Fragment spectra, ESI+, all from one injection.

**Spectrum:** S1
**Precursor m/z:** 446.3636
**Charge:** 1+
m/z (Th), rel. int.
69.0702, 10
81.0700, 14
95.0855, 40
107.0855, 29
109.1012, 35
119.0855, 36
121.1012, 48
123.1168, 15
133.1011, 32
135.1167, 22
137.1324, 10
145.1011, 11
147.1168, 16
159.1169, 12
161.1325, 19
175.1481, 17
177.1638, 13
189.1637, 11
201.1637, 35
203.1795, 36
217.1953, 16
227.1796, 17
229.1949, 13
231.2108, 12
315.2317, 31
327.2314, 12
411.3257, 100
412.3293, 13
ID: Precursor ion composition C28H48NO3+; no structure assigned. Eluted at 348 s.
Peak assignments: 411.3257: C28H43O2+ loss of H2O + NH3; 315.2317: C21H31O2+; 231.2108: C17H27+; 229.1949: C17H25+; 227.1796: C17H23+; 217.1953: C16H25+; 203.1795: C15H23+; 201.1637: C15H21+; 189.1637: C14H21+; 177.1638: C13H21+; 175.1481: C13H19+; 161.1325: C12H17+; 159.1169: C12H15+; 147.1168: C11H15+; 145.1011: C11H13+; 137.1324: C10H17+; 135.1167: C10H15+; 133.1011: C10H13+; 123.1168: C9H15+; 119.0855: C9H11+; 109.1012: C8H13+; 107.0855: C8H11+; 95.0855: C7H11+; 81.0700: C6H9+; 69.0702: C5H9+

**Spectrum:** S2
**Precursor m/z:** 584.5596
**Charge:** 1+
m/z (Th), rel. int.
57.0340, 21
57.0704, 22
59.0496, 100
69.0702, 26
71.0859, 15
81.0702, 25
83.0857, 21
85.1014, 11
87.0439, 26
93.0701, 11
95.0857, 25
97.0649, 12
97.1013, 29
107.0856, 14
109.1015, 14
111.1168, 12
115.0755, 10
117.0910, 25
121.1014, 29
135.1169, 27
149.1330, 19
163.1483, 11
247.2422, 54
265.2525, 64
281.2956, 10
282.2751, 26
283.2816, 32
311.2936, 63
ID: Ion C36H74NO4+, likely [M+NH4]+ of C36H70O4; structure open. Likely class: Fatty Acyls. Confidence 0.96. Eluted at 425 s.
Peak assignments: 311.2936: C20H39O2+; 265.2525: C18H33O+; 247.2422: C18H31+; 163.1483: C12H19+; 149.1330: C11H17+; 135.1169: C10H15+; 117.0910: C6H13O2+; 115.0755: C6H11O2+; 111.1168: C8H15+; 109.1015: C8H13+; 107.0856: C8H11+; 97.1013: C7H13+; 97.0649: C6H9O+; 95.0857: C7H11+; 93.0701: C7H9+; 87.0439: C4H7O2+; 85.1014: C6H13+; 83.0857: C6H11+; 81.0702: C6H9+; 71.0859: C5H11+; 69.0702: C5H9+; 59.0496: C3H7O+; 57.0704: C4H9+; 57.0340: C3H5O+

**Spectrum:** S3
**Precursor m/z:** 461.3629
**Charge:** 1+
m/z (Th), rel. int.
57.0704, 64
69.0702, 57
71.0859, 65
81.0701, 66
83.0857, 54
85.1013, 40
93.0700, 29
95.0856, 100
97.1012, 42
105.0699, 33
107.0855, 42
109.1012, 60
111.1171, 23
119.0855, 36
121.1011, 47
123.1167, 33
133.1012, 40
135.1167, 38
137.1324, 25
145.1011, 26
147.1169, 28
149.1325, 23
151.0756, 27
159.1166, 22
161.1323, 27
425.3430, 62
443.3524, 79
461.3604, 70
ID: Composition C29H49O4+; not identified further. Another ion of the same compound would help confirm this. Confidence 0.96. Eluted at 345 s.
Peak assignments: 461.3604: C29H49O4+ (precursor); 443.3524: C29H47O3+ loss of H2O; 425.3430: C29H45O2+ loss of 2 H2O; 161.1323: C12H17+; 159.1166: C12H15+; 151.0756: C9H11O2+; 149.1325: C11H17+; 147.1169: C11H15+; 145.1011: C11H13+; 137.1324: C10H17+; 135.1167: C10H15+; 133.1012: C10H13+; 123.1167: C9H15+; 119.0855: C9H11+; 111.1171: C8H15+; 109.1012: C8H13+; 107.0855: C8H11+; 105.0699: C8H9+; 97.1012: C7H13+; 95.0856: C7H11+; 93.0700: C7H9+; 85.1013: C6H13+; 83.0857: C6H11+; 81.0701: C6H9+; 71.0859: C5H11+; 69.0702: C5H9+; 57.0704: C4H9+

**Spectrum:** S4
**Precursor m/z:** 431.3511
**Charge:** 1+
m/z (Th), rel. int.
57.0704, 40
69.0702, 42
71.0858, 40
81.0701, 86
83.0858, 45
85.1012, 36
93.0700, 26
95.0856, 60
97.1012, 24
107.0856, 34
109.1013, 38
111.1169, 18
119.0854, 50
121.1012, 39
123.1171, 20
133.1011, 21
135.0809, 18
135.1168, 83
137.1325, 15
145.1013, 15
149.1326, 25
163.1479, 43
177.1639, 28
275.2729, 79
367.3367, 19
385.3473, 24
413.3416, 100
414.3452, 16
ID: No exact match. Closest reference: cholestan-6-oxo-3,5-diol (LMST01010126), CC(C)CCCC(C)C1CCC2C3CC(=O)C4(O)CC(O)CCC4(C)C3CCC12C ([M+H-H2O]+ 401.3414), shifted by +30.0106 (+CH2O). (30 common, 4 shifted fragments) Ion formula C28H47O3+. The scaffold is a hypothesis. Eluted at 356 s.
Peak assignments: 413.3416: C28H45O2+ loss of H2O; 163.1479: C12H19+; 149.1326: C11H17+; 145.1013: C11H13+; 135.1168: C10H15+; 135.0809: C9H11O+; 133.1011: C10H13+; 123.1171: C9H15+; 119.0854: C9H11+; 111.1169: C8H15+; 109.1013: C8H13+; 107.0856: C8H11+; 97.1012: C7H13+; 95.0856: C7H11+; 93.0700: C7H9+; 83.0858: C6H11+; 81.0701: C6H9+; 71.0858: C5H11+; 69.0702: C5H9+; 57.0704: C4H9+

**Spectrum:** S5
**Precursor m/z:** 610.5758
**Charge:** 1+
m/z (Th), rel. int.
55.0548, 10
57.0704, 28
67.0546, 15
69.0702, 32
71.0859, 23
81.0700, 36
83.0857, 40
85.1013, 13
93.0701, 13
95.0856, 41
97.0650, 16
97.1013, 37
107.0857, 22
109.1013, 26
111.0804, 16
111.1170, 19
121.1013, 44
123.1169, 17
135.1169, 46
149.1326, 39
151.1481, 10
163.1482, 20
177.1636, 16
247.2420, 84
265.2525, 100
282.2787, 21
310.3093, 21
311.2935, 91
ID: Composition C38H76NO4+; not identified further. Likely class: Fatty Acyls. Confidence 0.99. Eluted at 451 s.
Peak assignments: 311.2935: C20H39O2+; 310.3093: C20H40NO+; 282.2787: C18H36NO+; 265.2525: C18H33O+; 247.2420: C18H31+; 177.1636: C13H21+; 163.1482: C12H19+; 151.1481: C11H19+; 149.1326: C11H17+; 135.1169: C10H15+; 123.1169: C9H15+; 111.1170: C8H15+; 111.0804: C7H11O+; 109.1013: C8H13+; 107.0857: C8H11+; 97.1013: C7H13+; 97.0650: C6H9O+; 95.0856: C7H11+; 93.0701: C7H9+; 85.1013: C6H13+; 83.0857: C6H11+; 81.0700: C6H9+; 71.0859: C5H11+; 69.0702: C5H9+; 67.0546: C5H7+; 57.0704: C4H9+; 55.0548: C4H7+

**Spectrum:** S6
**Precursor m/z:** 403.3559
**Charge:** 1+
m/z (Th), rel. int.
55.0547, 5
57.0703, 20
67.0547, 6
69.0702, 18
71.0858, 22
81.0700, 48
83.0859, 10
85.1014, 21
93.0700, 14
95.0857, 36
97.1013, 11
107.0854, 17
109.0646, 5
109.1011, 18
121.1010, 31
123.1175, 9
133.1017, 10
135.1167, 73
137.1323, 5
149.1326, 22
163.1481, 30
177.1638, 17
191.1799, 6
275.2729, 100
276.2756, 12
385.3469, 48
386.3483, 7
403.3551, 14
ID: Composition C27H47O2+; not identified further. Confidence 0.98. Eluted at 369 s.
Peak assignments: 403.3551: C27H47O2+ (precursor); 385.3469: C27H45O+ loss of H2O; 275.2729: C20H35+; 191.1799: C14H23+; 177.1638: C13H21+; 163.1481: C12H19+; 149.1326: C11H17+; 137.1323: C10H17+; 135.1167: C10H15+; 133.1017: C10H13+; 123.1175: C9H15+; 109.1011: C8H13+; 109.0646: C7H9O+; 107.0854: C8H11+; 97.1013: C7H13+; 95.0857: C7H11+; 93.0700: C7H9+; 85.1014: C6H13+; 83.0859: C6H11+; 81.0700: C6H9+; 71.0858: C5H11+; 69.0702: C5H9+; 67.0547: C5H7+; 57.0703: C4H9+; 55.0547: C4H7+

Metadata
Organism or sample type: Homo sapiens
Acquired on: Q Exactive
Method: C18 positive ESI, Q Exactive
Project: Amerindians UrbanizationGradient
Repository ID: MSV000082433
